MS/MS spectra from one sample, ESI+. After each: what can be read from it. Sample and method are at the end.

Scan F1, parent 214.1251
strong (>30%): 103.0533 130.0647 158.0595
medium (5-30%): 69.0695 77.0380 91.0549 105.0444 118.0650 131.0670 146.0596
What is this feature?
The ion is C14H16NO+. Class: Indoles and derivatives. Retention time: 415 s.
Annotated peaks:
  69.0695 C5H9+
  77.0380 C6H5+
  91.0549 C7H7+
  103.0533 C8H7+
  118.0650 C8H8N+ (loss of C6H8O)
  130.0647 C9H8N+ (loss of C5H8O)
  146.0596 C9H8NO+ (loss of C5H8)
  158.0595 C10H8NO+ (loss of C4H8)

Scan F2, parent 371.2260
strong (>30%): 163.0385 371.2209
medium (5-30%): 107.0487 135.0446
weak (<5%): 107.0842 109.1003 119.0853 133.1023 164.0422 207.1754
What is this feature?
The ion is C23H31O4+. Retention time: 372 s.
Annotated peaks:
  107.0487 C7H7O+
  107.0842 C8H11+
  109.1003 C8H13+
  119.0853 C9H11+
  135.0446 C8H7O2+
  163.0385 C9H7O3+
  371.2209 precursor

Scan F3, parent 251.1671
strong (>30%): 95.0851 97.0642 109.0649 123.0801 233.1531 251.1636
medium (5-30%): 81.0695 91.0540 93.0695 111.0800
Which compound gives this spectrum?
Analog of 8-[3-oxo-2-[(E)-pent-2-enyl]cyclopenten-1-yl]octanoic acid (CCC=CCC1=C(CCCCCCCC(=O)O)CCC1=O); mass difference -42.0470, -C3H6. So [M+H]+ of C15H22O3. The scaffold is a hypothesis. Retention time: 322 s.
Annotated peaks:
  81.0695 C6H9+
  91.0540 C7H7+
  93.0695 C7H9+
  95.0851 C7H11+
  97.0642 C6H9O+
  109.0649 C7H9O+
  123.0801 C8H11O+
  233.1531 C15H21O2+ (loss of H2O)
  251.1636 precursor

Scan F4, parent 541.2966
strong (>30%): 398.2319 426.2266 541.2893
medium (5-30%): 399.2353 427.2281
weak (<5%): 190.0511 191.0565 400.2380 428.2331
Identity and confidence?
C30H41N2O7+; most likely C30H40N2O7 as [M+H]+. No structure assigned. Class: Carboxylic acids and derivatives. Retention time: 338 s.
Possible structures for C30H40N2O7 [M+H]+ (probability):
  CC1CCC2C(C)(C)C(O)CCC2(C)C12Cc1c(O)cc3c(c1O2)CN(CC(=O)N1CCCC1C(=O)O)C3=O (in silico) (0.10)
  CC(C)=CCCC(C)=CCCC1(C)Oc2c(c(O)cc3c2CN(CC(=O)N2CCCC2C(=O)O)C3=O)CC1O (in silico) (0.04)
  something else (0.86)
Annotated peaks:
  398.2319 C24H32NO4+
  426.2266 C25H32NO5+
  541.2893 precursor

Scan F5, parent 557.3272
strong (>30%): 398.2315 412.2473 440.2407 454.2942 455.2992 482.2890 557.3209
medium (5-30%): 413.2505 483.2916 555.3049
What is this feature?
C31H45N2O7+; most likely C31H44N2O7 as [M+H]+. No structure assigned. Class: Carboxylic acids and derivatives. Retention time: 390 s.
Annotated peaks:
  398.2315 C24H32NO4+
  412.2473 C25H34NO4+
  440.2407 C26H34NO5+
  454.2942 C28H40NO4+
  482.2890 C29H40NO5+ (loss of C2H5NO2)
  557.3209 precursor

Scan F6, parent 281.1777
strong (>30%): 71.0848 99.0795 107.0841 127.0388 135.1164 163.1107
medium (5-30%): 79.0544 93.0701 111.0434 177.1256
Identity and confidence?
The ion is C16H25O4+. Retention time: 348 s.
Possible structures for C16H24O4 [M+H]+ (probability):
  CC1CCCC=CC2CC(O)CC2C(O)C=CC(=O)O1 (0.17)
  something else (0.83)
Annotated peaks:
  71.0848 C5H11+
  79.0544 C6H7+
  93.0701 C7H9+
  99.0795 C6H11O+
  111.0434 C6H7O2+
  127.0388 C6H7O3+
  135.1164 C10H15+
  163.1107 C11H15O+

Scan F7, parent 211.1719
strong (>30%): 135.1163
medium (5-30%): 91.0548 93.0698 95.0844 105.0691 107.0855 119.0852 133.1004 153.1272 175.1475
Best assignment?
C13H23O2+; most likely C13H22O2 as [M+H]+. No structure assigned. Retention time: 341 s.
Annotated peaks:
  91.0548 C7H7+
  93.0698 C7H9+
  95.0844 C7H11+
  105.0691 C8H9+
  107.0855 C8H11+
  135.1163 C10H15+ (loss of C3H8O2)
  153.1272 C10H17O+ (loss of C3H6O)
  175.1475 C13H19+ (loss of 2 H2O)

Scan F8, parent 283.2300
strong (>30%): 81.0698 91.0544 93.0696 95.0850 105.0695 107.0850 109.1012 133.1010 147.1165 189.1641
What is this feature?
The ion is C17H31O3+. Retention time: 377 s.
Annotated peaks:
  81.0698 C6H9+
  91.0544 C7H7+
  93.0696 C7H9+
  95.0850 C7H11+
  105.0695 C8H9+
  107.0850 C8H11+
  109.1012 C8H13+
  147.1165 C11H15+
  189.1641 C14H21+ (loss of C3H10O3)

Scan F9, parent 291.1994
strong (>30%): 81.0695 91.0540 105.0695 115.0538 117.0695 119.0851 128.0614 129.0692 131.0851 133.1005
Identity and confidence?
The ion is C18H27O3+. Retention time: 353 s.
Annotated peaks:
  81.0695 C6H9+
  91.0540 C7H7+
  105.0695 C8H9+
  115.0538 C9H7+
  117.0695 C9H9+
  119.0851 C9H11+
  128.0614 C10H8+•
  129.0692 C10H9+
  131.0851 C10H11+

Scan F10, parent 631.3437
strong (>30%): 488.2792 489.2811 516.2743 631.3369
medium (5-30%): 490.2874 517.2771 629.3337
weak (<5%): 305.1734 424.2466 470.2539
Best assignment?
No confident match or formula. Retention time: 409 s.

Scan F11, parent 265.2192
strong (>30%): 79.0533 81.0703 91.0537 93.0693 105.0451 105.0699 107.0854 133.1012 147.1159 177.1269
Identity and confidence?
The ion is C17H29O2+. Retention time: 365 s.
Annotated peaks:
  79.0533 C6H7+
  81.0703 C6H9+
  91.0537 C7H7+
  93.0693 C7H9+
  105.0699 C8H9+
  107.0854 C8H11+
  147.1159 C11H15+
  177.1269 C12H17O+ (loss of C5H12O)

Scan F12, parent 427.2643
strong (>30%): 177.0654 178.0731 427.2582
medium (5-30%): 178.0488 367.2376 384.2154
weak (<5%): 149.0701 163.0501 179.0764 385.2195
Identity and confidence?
C25H35N2O4+; most likely C25H34N2O4 as [M+H]+. No structure assigned. Retention time: 395 s.
Possible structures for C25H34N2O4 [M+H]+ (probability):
  CC(=O)OC1CCC23Oc4c(c(O)cc5c4CNC5=N)CC2(C)C(C)CCC3C1(C)C (0.18)
  something else (0.82)
Annotated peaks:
  149.0701 C8H9N2O+
  163.0501 C8H7N2O2+
  177.0654 C9H9N2O2+
  178.0488 C9H8NO3+
  178.0731 C9H10N2O2+•
  367.2376 C23H31N2O2+ (loss of C2H4O2)
  384.2154 C23H30NO4+ (loss of C2H5N)
  427.2582 precursor

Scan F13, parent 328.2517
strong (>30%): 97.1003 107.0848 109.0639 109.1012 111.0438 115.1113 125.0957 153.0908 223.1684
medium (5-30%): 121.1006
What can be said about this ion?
The ion is C18H34NO4+. Retention time: 335 s.
Annotated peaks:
  97.1003 C7H13+
  107.0848 C8H11+
  109.0639 C7H9O+
  109.1012 C8H13+
  111.0438 C6H7O2+
  115.1113 C7H15O+
  125.0957 C8H13O+
  153.0908 C9H13O2+
  223.1684 C14H23O2+

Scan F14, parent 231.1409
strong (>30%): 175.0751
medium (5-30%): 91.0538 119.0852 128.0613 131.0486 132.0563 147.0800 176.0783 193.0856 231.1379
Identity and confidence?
The ion is C15H19O2+. Retention time: 335 s.
Annotated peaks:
  91.0538 C7H7+
  119.0852 C9H11+
  128.0613 C10H8+•
  131.0486 C9H7O+
  132.0563 C9H8O+•
  147.0800 C10H11O+ (loss of C5H8O)
  175.0751 C11H11O2+ (loss of C4H8)
  231.1379 precursor

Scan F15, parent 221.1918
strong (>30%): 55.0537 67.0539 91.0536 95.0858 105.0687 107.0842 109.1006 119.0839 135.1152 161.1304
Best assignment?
The ion is C15H25O+. Retention time: 325 s.
Possible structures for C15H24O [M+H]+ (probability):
  b-Caryophyllene oxide, C=C1CCC2OC2(C)CCC2C1CC2(C)C (0.35)
  something else (0.65)
Annotated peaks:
  55.0537 C4H7+
  67.0539 C5H7+
  91.0536 C7H7+
  95.0858 C7H11+
  105.0687 C8H9+
  107.0842 C8H11+
  109.1006 C8H13+

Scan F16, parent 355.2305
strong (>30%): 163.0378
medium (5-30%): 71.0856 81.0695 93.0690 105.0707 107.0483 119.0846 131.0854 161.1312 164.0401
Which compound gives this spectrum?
The ion is C23H31O3+. Retention time: 401 s.
Annotated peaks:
  71.0856 C5H11+
  81.0695 C6H9+
  93.0690 C7H9+
  105.0707 C8H9+
  107.0483 C7H7O+
  119.0846 C9H11+
  131.0854 C10H11+
  161.1312 C12H17+
  163.0378 C9H7O3+

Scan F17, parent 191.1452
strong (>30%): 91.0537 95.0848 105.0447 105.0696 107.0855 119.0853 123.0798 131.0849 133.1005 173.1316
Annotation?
The ion is C13H19O+. Retention time: 314 s.
Possible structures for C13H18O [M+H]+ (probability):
  4-(2,6,6-trimethylcyclohex-2-en-1-ylidene)but-3-en-2-one, CC(=O)C=C=C1C(C)=CCCC1(C)C (0.22)
  4-(6,6-dimethyl-2-bicyclo[3.1.1]hept-2-enyl)but-3-en-2-one, CC(=O)C=CC1=CCC2CC1C2(C)C (0.08)
  something else (0.70)
Annotated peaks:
  91.0537 C7H7+
  95.0848 C7H11+ (loss of C6H8O)
  105.0696 C8H9+ (loss of C5H10O)
  107.0855 C8H11+ (loss of C5H8O)
  119.0853 C9H11+ (loss of C4H8O)
  123.0798 C8H11O+ (loss of C5H8)
  131.0849 C10H11+ (loss of C3H8O)
  173.1316 C13H17+ (loss of H2O)

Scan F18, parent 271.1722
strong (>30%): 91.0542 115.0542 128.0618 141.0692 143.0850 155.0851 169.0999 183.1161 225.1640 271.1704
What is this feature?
The ion is C18H23O2+. Retention time: 336 s.
Annotated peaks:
  91.0542 C7H7+
  115.0542 C9H7+
  128.0618 C10H8+•
  141.0692 C11H9+
  143.0850 C11H11+
  155.0851 C12H11+
  169.0999 C13H13+
  183.1161 C14H15+ (loss of C4H8O2)
  225.1640 C17H21+ (loss of CH2O2)
  271.1704 precursor

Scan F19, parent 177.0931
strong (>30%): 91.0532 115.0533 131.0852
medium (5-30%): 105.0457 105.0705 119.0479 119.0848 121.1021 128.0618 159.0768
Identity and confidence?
The ion is C11H13O2+. Retention time: 359 s.
Annotated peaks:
  91.0532 C7H7+ (loss of C4H6O2)
  105.0705 C8H9+ (loss of C3H4O2)
  115.0533 C9H7+ (loss of C2H6O2)
  119.0479 C8H7O+ (loss of C3H6O)
  119.0848 C9H11+ (loss of C2H2O2)
  128.0618 C10H8+•
  131.0852 C10H11+ (loss of CH2O2)

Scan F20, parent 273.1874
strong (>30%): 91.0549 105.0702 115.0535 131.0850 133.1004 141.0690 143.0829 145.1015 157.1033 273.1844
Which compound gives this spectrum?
The ion is C18H25O2+. Retention time: 345 s.
Annotated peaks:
  91.0549 C7H7+
  105.0702 C8H9+
  115.0535 C9H7+
  131.0850 C10H11+
  141.0690 C11H9+
  145.1015 C11H13+
  273.1844 precursor

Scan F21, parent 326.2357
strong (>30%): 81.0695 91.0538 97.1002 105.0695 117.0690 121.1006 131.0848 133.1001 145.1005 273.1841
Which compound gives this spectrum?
The ion is C18H32NO4+. Retention time: 398 s.
Annotated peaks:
  81.0695 C6H9+
  91.0538 C7H7+
  97.1002 C7H13+
  105.0695 C8H9+
  117.0690 C9H9+
  131.0848 C10H11+
  145.1005 C11H13+
  273.1841 C18H25O2+ (loss of 2 H2O + NH3)

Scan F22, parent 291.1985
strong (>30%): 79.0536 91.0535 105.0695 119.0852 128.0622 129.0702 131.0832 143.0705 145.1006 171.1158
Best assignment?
The ion is C18H27O3+. Retention time: 323 s.
Annotated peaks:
  79.0536 C6H7+
  91.0535 C7H7+
  105.0695 C8H9+
  119.0852 C9H11+
  128.0622 C10H8+•
  129.0702 C10H9+
  143.0705 C7H11O3+
  145.1006 C11H13+
  171.1158 C13H15+

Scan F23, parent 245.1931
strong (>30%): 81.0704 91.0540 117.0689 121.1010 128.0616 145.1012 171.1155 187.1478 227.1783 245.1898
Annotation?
The ion is C17H25O+. Retention time: 355 s.
Annotated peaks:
  81.0704 C6H9+
  91.0540 C7H7+
  117.0689 C9H9+
  128.0616 C10H8+•
  145.1012 C11H13+
  171.1155 C13H15+ (loss of C4H10O)
  187.1478 C14H19+ (loss of C3H6O)
  227.1783 C17H23+ (loss of H2O)
  245.1898 precursor

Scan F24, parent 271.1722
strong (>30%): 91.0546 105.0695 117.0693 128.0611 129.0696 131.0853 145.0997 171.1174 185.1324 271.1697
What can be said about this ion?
The ion is C18H23O2+. Retention time: 367 s.
Annotated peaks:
  91.0546 C7H7+
  105.0695 C8H9+
  117.0693 C9H9+
  128.0611 C10H8+•
  129.0696 C10H9+
  131.0853 C10H11+
  171.1174 C13H15+
  185.1324 C14H17+ (loss of C4H6O2)
  271.1697 precursor

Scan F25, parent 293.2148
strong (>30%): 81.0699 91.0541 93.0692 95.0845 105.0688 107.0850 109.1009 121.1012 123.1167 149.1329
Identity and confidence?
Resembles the [M+H-H2O]+ spectrum of FA 18:3;O (m/z 277.2162); the precursor differs by +O. That gives C18H29O3+. Treat the relationship as a lead only. Retention time: 384 s.
Annotated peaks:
  81.0699 C6H9+
  91.0541 C7H7+
  93.0692 C7H9+
  95.0845 C7H11+
  105.0688 C8H9+
  107.0850 C8H11+
  109.1009 C8H13+
  123.1167 C9H15+
  149.1329 C11H17+

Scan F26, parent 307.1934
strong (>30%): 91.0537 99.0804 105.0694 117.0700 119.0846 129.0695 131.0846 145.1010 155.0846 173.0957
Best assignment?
The ion is C18H27O4+. Retention time: 398 s.
Annotated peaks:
  91.0537 C7H7+
  99.0804 C6H11O+
  105.0694 C8H9+
  117.0700 C9H9+
  119.0846 C9H11+
  129.0695 C10H9+
  131.0846 C10H11+
  145.1010 C11H13+
  155.0846 C12H11+
  173.0957 C12H13O+

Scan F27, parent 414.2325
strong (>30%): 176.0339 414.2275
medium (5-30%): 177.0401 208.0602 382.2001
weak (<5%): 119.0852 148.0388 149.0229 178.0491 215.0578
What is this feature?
C24H32NO5+; most likely C24H31NO5 as [M+H]+. No structure assigned. Class: Isoindoles and derivatives. Retention time: 364 s.
Annotated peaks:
  119.0852 C9H11+
  148.0388 C8H6NO2+
  149.0229 C8H5O3+
  176.0339 C9H6NO3+
  178.0491 C9H8NO3+
  208.0602 C10H10NO4+
  382.2001 C23H28NO4+ (loss of CH4O)
  414.2275 precursor

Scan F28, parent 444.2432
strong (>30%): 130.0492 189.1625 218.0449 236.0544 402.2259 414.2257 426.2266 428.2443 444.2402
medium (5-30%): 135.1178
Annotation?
C25H34NO6+; most likely C25H33NO6 as [M+H]+. No structure assigned. Retention time: 323 s.
Annotated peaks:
  130.0492 C5H8NO3+
  189.1625 C14H21+
  218.0449 C11H8NO4+
  236.0544 C11H10NO5+
  402.2259 C23H32NO5+ (loss of C2H2O)
  414.2257 C24H32NO5+ (loss of CH2O)
  426.2266 C25H32NO5+ (loss of H2O)
  444.2402 precursor

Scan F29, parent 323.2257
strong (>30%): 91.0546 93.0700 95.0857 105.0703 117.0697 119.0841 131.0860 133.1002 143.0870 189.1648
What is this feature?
Tentative composition C19H31O4+. This ion alone may not settle the call. Retention time: 380 s.
Annotated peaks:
  91.0546 C7H7+
  93.0700 C7H9+
  95.0857 C7H11+
  105.0703 C8H9+
  117.0697 C9H9+
  131.0860 C10H11+

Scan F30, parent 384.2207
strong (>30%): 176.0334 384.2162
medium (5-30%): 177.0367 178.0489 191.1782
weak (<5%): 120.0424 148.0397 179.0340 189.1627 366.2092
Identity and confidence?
The ion is C23H30NO4+. Class: Isoindoles and derivatives. Retention time: 339 s.
Annotated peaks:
  148.0397 C8H6NO2+
  176.0334 C9H6NO3+
  178.0489 C9H8NO3+
  179.0340 C9H7O4+
  189.1627 C14H21+
  191.1782 C14H23+
  384.2162 precursor

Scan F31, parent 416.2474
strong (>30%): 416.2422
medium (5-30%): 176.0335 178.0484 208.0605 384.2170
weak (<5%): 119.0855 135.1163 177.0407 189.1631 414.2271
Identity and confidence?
C24H34NO5+; most likely C24H33NO5 as [M+H]+. No structure assigned. Retention time: 337 s.
Possible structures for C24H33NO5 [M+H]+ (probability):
  COC1NC(=O)c2cc(O)c3c(c21)OC1(C3)C(C)CCC2C(C)(C)C(O)CCC21C (in silico) (0.13)
  COC1NC(=O)c2cc(O)c3c(c21)OC12CCC(O)C(C)(C)C1CCC(C)C2(C)C3 (0.05)
  something else (0.82)
Annotated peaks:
  119.0855 C9H11+
  135.1163 C10H15+
  176.0335 C9H6NO3+
  177.0407 C9H7NO3+•
  178.0484 C9H8NO3+
  189.1631 C14H21+
  208.0605 C10H10NO4+
  384.2170 C23H30NO4+ (loss of CH4O)
  416.2422 precursor

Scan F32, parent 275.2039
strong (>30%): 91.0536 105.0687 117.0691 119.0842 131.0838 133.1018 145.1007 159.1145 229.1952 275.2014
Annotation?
The ion is C18H27O2+. Retention time: 391 s.
Annotated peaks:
  91.0536 C7H7+
  105.0687 C8H9+
  117.0691 C9H9+
  119.0842 C9H11+
  145.1007 C11H13+
  229.1952 C17H25+ (loss of CH2O2)
  275.2014 precursor

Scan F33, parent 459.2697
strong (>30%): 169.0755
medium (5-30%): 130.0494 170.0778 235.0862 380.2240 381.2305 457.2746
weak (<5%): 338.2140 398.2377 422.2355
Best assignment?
Not annotated. Retention time: 406 s.

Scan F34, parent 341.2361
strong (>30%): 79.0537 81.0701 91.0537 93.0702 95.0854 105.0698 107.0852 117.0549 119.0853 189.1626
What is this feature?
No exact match. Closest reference: Oxandrolone, CC12COC(=O)CC1CCC1C2CCC2(C)C1CCC2(C)O ([M+H]+ 307.2268), shifted by +34.0055 (+H2O2). Likely C19H32O5, observed as [M+H]+. Treat the relationship as a lead only. Retention time: 383 s.
Annotated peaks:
  79.0537 C6H7+
  81.0701 C6H9+
  91.0537 C7H7+
  93.0702 C7H9+
  95.0854 C7H11+
  105.0698 C8H9+
  107.0852 C8H11+
  119.0853 C9H11+
  189.1626 C14H21+

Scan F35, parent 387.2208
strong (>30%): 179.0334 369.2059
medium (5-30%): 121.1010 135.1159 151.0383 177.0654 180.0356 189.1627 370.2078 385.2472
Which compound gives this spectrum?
C23H31O5+; most likely C23H30O5 as [M+H]+. No structure assigned. Retention time: 328 s.
Possible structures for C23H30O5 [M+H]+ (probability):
  Stachybotrydial, CC1CCC2C(C)(C)C(O)CCC2(C)C12Cc1c(O)cc(C=O)c(C=O)c1O2 (0.10)
  Stachartin B, CC1CCC2C(C)(C)C(O)CCC2(C)C12Cc1c(O)cc3c(c1O2)C(=O)OC3 (0.04)
  something else (0.86)
Annotated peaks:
  135.1159 C10H15+
  151.0383 C8H7O3+
  179.0334 C9H7O4+
  189.1627 C14H21+
  369.2059 C23H29O4+ (loss of H2O)

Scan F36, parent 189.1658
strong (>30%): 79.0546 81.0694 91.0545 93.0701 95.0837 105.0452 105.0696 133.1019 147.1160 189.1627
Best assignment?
The ion is C14H21+. Retention time: 378 s.
Annotated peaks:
  79.0546 C6H7+
  81.0694 C6H9+
  91.0545 C7H7+ (loss of C7H14)
  93.0701 C7H9+ (loss of C7H12)
  105.0696 C8H9+ (loss of C6H12)
  147.1160 C11H15+ (loss of C3H6)
  189.1627 precursor

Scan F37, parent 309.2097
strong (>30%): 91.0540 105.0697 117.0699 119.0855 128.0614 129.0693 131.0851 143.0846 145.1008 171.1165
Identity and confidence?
Tentative composition C18H29O4+. Retention time: 349 s.
Annotated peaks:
  91.0540 C7H7+
  105.0697 C8H9+
  117.0699 C9H9+
  119.0855 C9H11+
  128.0614 C10H8+•
  129.0693 C10H9+
  131.0851 C10H11+
  143.0846 C11H11+
  145.1008 C11H13+

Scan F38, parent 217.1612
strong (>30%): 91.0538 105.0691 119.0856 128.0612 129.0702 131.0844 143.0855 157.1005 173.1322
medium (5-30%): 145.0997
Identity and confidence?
The ion is C15H21O+. Retention time: 313 s.
Annotated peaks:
  91.0538 C7H7+
  105.0691 C8H9+
  119.0856 C9H11+ (loss of C6H10O)
  128.0612 C10H8+•
  129.0702 C10H9+ (loss of C5H12O)
  131.0844 C10H11+ (loss of C5H10O)
  143.0855 C11H11+ (loss of C4H10O)
  145.0997 C11H13+ (loss of C4H8O)
  157.1005 C12H13+ (loss of C3H8O)
  173.1322 C13H17+ (loss of C2H4O)

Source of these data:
Sample origin: Stachybotrys
Acquired on: Xevo G2 Q-Tof
This injection: treatment: SAHA (HDAC inhibitor)
Data set: Stachybotrys at
Tags: spirolactans
